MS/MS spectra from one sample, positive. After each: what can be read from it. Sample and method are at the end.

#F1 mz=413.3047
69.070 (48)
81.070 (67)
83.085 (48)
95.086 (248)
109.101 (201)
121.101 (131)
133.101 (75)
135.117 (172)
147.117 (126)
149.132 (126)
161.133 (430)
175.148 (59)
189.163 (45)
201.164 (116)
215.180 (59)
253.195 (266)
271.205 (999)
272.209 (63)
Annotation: Ion formula C27H41O3+; adduct and structure open. Confidence 1.00. Retention time: 421 s.
Peak assignments: 69.070 C5H9+; 81.070 C6H9+; 83.085 C6H11+; 95.086 C7H11+; 109.101 C8H13+; 121.101 C9H13+; 133.101 C10H13+; 135.117 C10H15+; 147.117 C11H15+; 149.132 C11H17+; 161.133 C12H17+; 175.148 C13H19+; 189.163 C14H21+; 201.164 C15H21+; 215.180 C16H23+; 253.195 C19H25+; 271.205 C19H27O+

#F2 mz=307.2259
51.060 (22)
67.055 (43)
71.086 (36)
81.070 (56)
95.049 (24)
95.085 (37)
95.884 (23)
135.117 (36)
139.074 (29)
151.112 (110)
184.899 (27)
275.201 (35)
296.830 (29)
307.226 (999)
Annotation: Ion formula C19H31O3+; adduct and structure open. Confidence 0.92. Retention time: 421 s.
Peak assignments: 67.055 C5H7+; 71.086 C5H11+; 81.070 C6H9+; 95.049 C6H7O+; 95.085 C7H11+; 135.117 C10H15+; 151.112 C10H15O+; 275.201 C18H27O2+; 307.226 C19H31O3+ (precursor)

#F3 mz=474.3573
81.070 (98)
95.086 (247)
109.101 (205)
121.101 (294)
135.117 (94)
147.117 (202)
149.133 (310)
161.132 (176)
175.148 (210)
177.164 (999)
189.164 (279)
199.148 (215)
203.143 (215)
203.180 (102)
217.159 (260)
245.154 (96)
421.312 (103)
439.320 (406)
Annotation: Ion formula C29H48NO4+; adduct and structure open. Confidence 1.00. Retention time: 422 s.
Peak assignments: 81.070 C6H9+; 95.086 C7H11+; 109.101 C8H13+; 121.101 C9H13+; 135.117 C10H15+; 147.117 C11H15+; 149.133 C11H17+; 161.132 C12H17+; 175.148 C13H19+; 177.164 C13H21+; 189.164 C14H21+; 199.148 C15H19+; 203.143 C14H19O+; 203.180 C15H23+; 217.159 C15H21O+; 245.154 C16H21O2+; 421.312 C29H41O2+; 439.320 C29H43O3+

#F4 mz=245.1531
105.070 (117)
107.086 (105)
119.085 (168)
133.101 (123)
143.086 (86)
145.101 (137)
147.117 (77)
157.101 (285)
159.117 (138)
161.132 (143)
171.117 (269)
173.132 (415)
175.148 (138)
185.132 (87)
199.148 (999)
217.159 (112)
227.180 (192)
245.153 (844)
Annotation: Ion formula C16H21O2+; adduct and structure open. Confidence 0.99. Retention time: 422 s.
Peak assignments: 105.070 C8H9+; 107.086 C8H11+; 119.085 C9H11+; 133.101 C10H13+; 143.086 C11H11+; 145.101 C11H13+; 147.117 C11H15+; 157.101 C12H13+; 159.117 C12H15+; 161.132 C12H17+; 171.117 C13H15+; 173.132 C13H17+; 175.148 C13H19+; 185.132 C14H17+; 199.148 C15H19+; 217.159 C15H21O+; 245.153 C16H21O2+ (precursor)

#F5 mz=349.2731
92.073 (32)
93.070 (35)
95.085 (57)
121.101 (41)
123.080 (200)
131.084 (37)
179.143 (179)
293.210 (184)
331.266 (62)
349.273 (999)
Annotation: Ion formula C22H37O3+; adduct and structure open. Confidence 0.99. Retention time: 422 s.
Peak assignments: 93.070 C7H9+; 95.085 C7H11+; 121.101 C9H13+; 123.080 C8H11O+; 179.143 C12H19O+; 293.210 C18H29O3+; 349.273 C22H37O3+ (precursor)

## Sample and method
Organism or sample type: Mus musculus
Acquired on: Q Exactive
Preparation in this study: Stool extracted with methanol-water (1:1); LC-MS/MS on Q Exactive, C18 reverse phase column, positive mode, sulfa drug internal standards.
Time: surgery
Strain: C57BL/6N
Latitude and longitude as deposited: 42.06 N, 87.67 W
Extract: methanol-water (1:1)
Method: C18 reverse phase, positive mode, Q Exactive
Treatment: MV
Material: stool
Sleep: ad libitum
Study: ONR Primary - Stool
MassIVE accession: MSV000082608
